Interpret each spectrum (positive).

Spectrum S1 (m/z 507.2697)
507.270 ... 999 (C22H45NaO9P+ precursor) | 313.273 ... 980 (C19H37O3+)
195.002 ... 925 (C3H9NaO6P+) | 176.992 ... 395 (C3H7NaO5P+)
314.276 ... 288 | 415.219 ... 229 (C19H37NaO6P+ (loss of C3H8O3))
269.038 ... 214 | 433.236 ... 109 (C21H38O7P+ (loss of CH7NaO2))
184.074 ... 90 | 197.005 ... 67
95.086 ... 63 (C7H11+) | 416.218 ... 63
489.258 ... 58 (C22H43NaO8P+ (loss of H2O)) | 334.312 ... 41
Assignment: [M+Na]+ of LPG 16:0, C22H45O9P. Confidence 0.90. Retention 422 s.

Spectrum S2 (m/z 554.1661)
250.107 ... 999 (C13H16NO4+) | 205.049 ... 780 (C11H9O4+)
177.054 ... 680 (C10H9O3+) | 262.108 ... 375 (C14H16NO4+)
217.050 ... 193 | 189.055 ... 190 (C11H9O3+)
384.145 ... 156 (C21H22NO6+) | 311.091 ... 151
178.059 ... 119 | 251.113 ... 112
206.053 ... 106 | 263.110 ... 106
339.086 ... 90 | 153.019 ... 80
Assignment: C28H27NO11, [M+H]+: Purines I-IV gallate or an isomer (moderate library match). CCN1C(=O)CCC1c1c(O)cc(O)c2c1OC(c1ccc(O)c(O)c1)C(OC(=O)c1cc(O)c(O)c(O)c1)C2. Retention 245 s.

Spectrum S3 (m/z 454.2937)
313.274 ... 999 (C19H37O3+) | 282.278 ... 210 (C18H36NO+)
314.278 ... 193 | 315.281 ... 48
Assignment: Level 3: LPE 16:0 | C21H44NO7P | [M+H]+. Retention 419 s.

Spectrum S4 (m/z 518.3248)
184.073 ... 999 (C5H15NO4P+) | 518.325 ... 225 (C26H49NO7P+ precursor)
104.107 ... 167 (C5H14NO+) | 125.000 ... 70 (C2H6O4P+)
185.077 ... 65 | 500.313 ... 44 (C26H47NO6P+ (loss of H2O))
Assignment: Fragments are those of a lysophosphatidylcholine. Mass fits LPC 18:3, C26H48NO7P, as [M+H]+. Retention 390 s.

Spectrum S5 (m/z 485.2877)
313.274 ... 999 (C19H37O3+) | 314.278 ... 240
155.010 ... 100 (C3H8O5P+) | 173.021 ... 59 (C3H10O6P+)
98.985 ... 49
Assignment: C22H45O9P, seen as [M+H]+: LPG 16:0. The spectrum gives chain length, not branching or attachment site. Class: lysophosphatidylglycerol. Retention 422 s.

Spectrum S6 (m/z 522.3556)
184.073 ... 999 (C5H15NO4P+) | 104.107 ... 192 (C5H14NO+)
522.356 ... 183 (C26H53NO7P+ precursor) | 124.999 ... 87 (C2H6O4P+)
185.076 ... 65 | 504.345 ... 45 (C26H51NO6P+ (loss of H2O))
Assignment: LPC 18:1, C26H52NO7P, [M+H]+; lysophosphatidylcholine by its class-specific fragments. Retention 432 s.

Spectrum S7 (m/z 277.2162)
93.070 ... 999 (C7H9+) | 107.085 ... 703 (C8H11+)
91.054 ... 514 (C7H7+) | 121.101 ... 426 (C9H13+)
135.116 ... 368 (C10H15+) | 105.070 ... 340 (C8H9+)
79.055 ... 337 (C6H7+) | 119.085 ... 231 (C9H11+)
95.085 ... 197 (C7H11+) | 149.132 ... 195 (C11H17+)
81.071 ... 185 (C6H9+) | 133.099 ... 144
108.088 ... 83 | 277.218 ... 83 (C18H29O2+ precursor)
Assignment: The ion is C18H29O2+. Class: Fatty Acyls. May be an in-source fragment. Confidence 1.00. Retention 402 s.

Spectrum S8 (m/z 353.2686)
261.220 ... 999 (C18H29O+ (loss of C3H8O3)) | 121.101 ... 479 (C9H13+)
135.117 ... 471 (C10H15+) | 149.133 ... 387
107.086 ... 365 (C8H11+) | 95.085 ... 359 (C7H11+)
131.084 ... 346 | 173.132 ... 299 (C13H17+)
93.071 ... 290 (C7H9+) | 109.101 ... 288 (C8H13+)
243.212 ... 286 | 81.070 ... 245 (C6H9+)
133.101 ... 232 (C10H13+) | 159.117 ... 192 (C12H15+)
Assignment: The ion is C21H37O4+. Class: Fatty Acyls. Confidence 1.00. Retention 385 s.

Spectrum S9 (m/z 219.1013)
174.067 ... 999 (C11H10O2+•) | 129.069 ... 675 (C10H9+ (loss of C3H6O3))
158.072 ... 601 (C11H10O+•) | 141.069 ... 596 (C11H9+ (loss of C2H6O3))
128.062 ... 316 (C10H8+•) | 189.090 ... 314 (C12H13O2+ (loss of CH2O))
157.064 ... 278 (C11H9O+ (loss of C2H6O2)) | 173.058 ... 259
115.054 ... 240 (C9H7+) | 146.070 ... 229
186.068 ... 228 (C12H10O2+•) | 131.085 ... 215 (C10H11+ (loss of C3H4O3))
131.050 ... 213 | 145.063 ... 205
Assignment: The ion is C13H15O3+. Confidence 1.00. Retention 234 s.

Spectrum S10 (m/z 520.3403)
184.073 ... 999 (C5H15NO4P+) | 104.107 ... 195 (C5H14NO+)
520.341 ... 188 (C26H51NO7P+ precursor) | 124.999 ... 76 (C2H6O4P+)
185.076 ... 67 | 502.329 ... 42 (C26H49NO6P+ (loss of H2O))
Assignment: Lipid: LPC 18:2 (C26H50NO7P, [M+H]+). Retention 409 s.

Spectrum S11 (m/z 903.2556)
147.043 ... 999 (C9H7O2+) | 303.049 ... 474 (C15H11O7+)
309.096 ... 253 (C15H17O7+) | 449.106 ... 162 (C21H21O11+)
291.088 ... 141 (C15H15O6+) | 165.054 ... 114 (C9H9O3+)
148.047 ... 106 | 129.054 ... 77 (C6H9O3+)
85.028 ... 64 (C4H5O2+) | 304.055 ... 58
127.039 ... 51 (C6H7O3+) | 310.102 ... 45
Assignment: The ion is C42H47O22+. Class: Flavonoids. Confidence 0.99. Retention 267 s.

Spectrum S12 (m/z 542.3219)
483.249 ... 999 (C23H41NaO7P+ (loss of C3H9N)) | 484.251 ... 289
104.107 ... 253 (C5H14NO+) | 146.981 ... 165 (C2H5NaO4P+)
542.322 ... 140 (C26H50NNaO7P+ precursor) | 337.274 ... 134 (C21H37O3+)
485.253 ... 45
Assignment: Ion C26H50NNaO7P+, likely [M+Na]+ of C26H50NO7P; structure open. Class: Glycerophospholipids. Confidence 0.99. Retention 409 s.

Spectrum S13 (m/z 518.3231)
459.249 ... 999 (C21H41NaO7P+ (loss of C3H9N)) | 460.254 ... 261
104.107 ... 253 (C5H14NO+) | 146.981 ... 203 (C2H5NaO4P+)
518.326 ... 203 (C24H50NNaO7P+ precursor) | 313.274 ... 192 (C19H37O3+)
184.073 ... 75 | 314.280 ... 55
Assignment: C24H50NO7P, [M+Na]+: LPC 16:0 or an isomer (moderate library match). (lysophosphatidylcholine). Retention 421 s.

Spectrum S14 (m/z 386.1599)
177.054 ... 999 (C10H9O3+) | 205.048 ... 532 (C11H9O4+)
250.107 ... 279 (C13H16NO4+) | 107.049 ... 150 (C7H7O+)
295.095 ... 118 (C18H15O4+ (loss of C3H9NO2)) | 262.108 ... 112 (C14H16NO4+)
178.058 ... 106 | 217.049 ... 105
189.054 ... 88 (C11H9O3+) | 149.060 ... 85
163.038 ... 50 (C9H7O3+) | 368.148 ... 47 (C21H22NO5+ (loss of H2O))
175.040 ... 44 | 281.081 ... 40
Assignment: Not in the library, but it fragments like Puerins I-IV (CCN1C(=O)CCC1c1c(O)cc(O)c2c1OC(c1ccc(O)c(O)c1)C(O)C2) offset by -15.9949 = -O. So [M+H]+ of C21H23NO6. Likely change: one oxygen fewer (a deoxy form). The formula is firmer than the structure. Retention 234 s.

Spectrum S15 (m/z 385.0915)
123.044 ... 999 (C7H7O2+) | 325.070 ... 843 (C18H13O6+ (loss of C2H4O2))
303.049 ... 304 (C15H11O7+ (loss of C5H6O)) | 229.049 ... 139 (C13H9O4+)
339.085 ... 116 (C19H15O6+ (loss of CH2O2)) | 326.075 ... 115
311.097 ... 65 | 201.057 ... 64
124.046 ... 64 | 217.050 ... 52 (C12H9O4+)
147.045 ... 51 (C9H7O2+) | 215.032 ... 47 (C12H7O4+)
203.033 ... 43 (C11H7O4+) | 275.055 ... 40 (C14H11O6+)
Assignment: The ion is C20H17O8+. Confidence 0.97. Retention 261 s.

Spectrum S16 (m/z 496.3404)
184.073 ... 999 (C5H15NO4P+) | 104.107 ... 199 (C5H14NO+)
496.340 ... 150 (C24H51NO7P+ precursor) | 125.000 ... 85 (C2H6O4P+)
185.076 ... 60 | 313.273 ... 49 (C19H37O3+)
86.097 ... 44 (C5H12N+)
Assignment: Level 3: LPC 16:0 | C24H50NO7P | [M+H]+. Retention 422 s.

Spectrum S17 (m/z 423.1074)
271.059 ... 999 (C15H11O5+) | 272.064 ... 207
423.110 ... 134 (C23H19O8+ precursor) | 259.060 ... 123 (C14H11O5+)
Assignment: Ion C23H19O8+, likely [M+H]+ of C23H18O8; structure open. Confidence 0.93. Retention 249 s.

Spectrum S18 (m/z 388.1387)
177.054 ... 999 (C10H9O3+) | 139.039 ... 623 (C7H7O3+)
205.048 ... 579 (C11H9O4+) | 250.107 ... 217 (C13H16NO4+)
269.080 ... 181 (C16H13O4+) | 201.053 ... 157 (C12H9O3+)
243.103 ... 154 (C18H13N+•) | 315.085 ... 140 (C17H15O6+ (loss of C3H7NO))
163.037 ... 128 | 229.047 ... 112
178.055 ... 105 | 153.053 ... 97
271.100 ... 97 | 388.142 ... 95 (C20H22NO7+ precursor)
Assignment: The ion is C20H22NO7+. Confidence 0.99. Retention 239 s.

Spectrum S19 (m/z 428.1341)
203.033 ... 999 (C11H7O4+) | 231.029 ... 389 (C12H7O5+)
355.081 ... 288 (C19H15O7+ (loss of C3H7NO)) | 276.087 ... 233 (C14H14NO5+)
215.034 ... 195 (C12H7O4+) | 248.092 ... 174 (C13H14NO4+)
204.038 ... 158 | 123.044 ... 114 (C7H7O2+)
337.070 ... 113 (C19H13O6+ (loss of C3H9NO2)) | 147.044 ... 104 (C9H7O2+)
428.134 ... 83 (C22H22NO8+ precursor) | 356.085 ... 62
245.046 ... 58 | 288.087 ... 57 (C15H14NO5+)
Assignment: Ion C22H22NO8+, likely [M+H]+ of C22H21NO8; structure open. Confidence 0.91. Retention 259 s.

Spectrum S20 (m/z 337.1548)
292.097 ... 999 (C18H14NO3+ (loss of C2H7N)) | 264.102 ... 347 (C17H14NO2+ (loss of C3H7NO))
293.101 ... 157 | 250.086 ... 135 (C16H12NO2+ (loss of C4H9NO))
249.079 ... 83 | 251.093 ... 49
265.107 ... 45
Assignment: Ion C20H21N2O3+, likely [M+H]+ of C20H20N2O3; structure open. Confidence 0.81. Retention 256 s.

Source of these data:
Sample origin: Camellia sinensis
Acquired on: maXis
Preparation in this study: Tea brewed in hot water or dry leaves extracted in ethanol-water (FoodOmics protocol); C18 reversed-phase UHPLC, Bruker maXis Impact HD, ESI positive mode, MS and MS/MS.
Sample: brand: Numi; extract: ethanol-water (19:1); treatment: no brewing (dry leaves); strain: Pu'er tea; method: C18 RP-UHPLC, maXis Impact HD, ESI positive; material: dry tea leaves
Data set: Sytem wide MS class 2018 Food group 5 tea
Tags: tea, food, GFOP
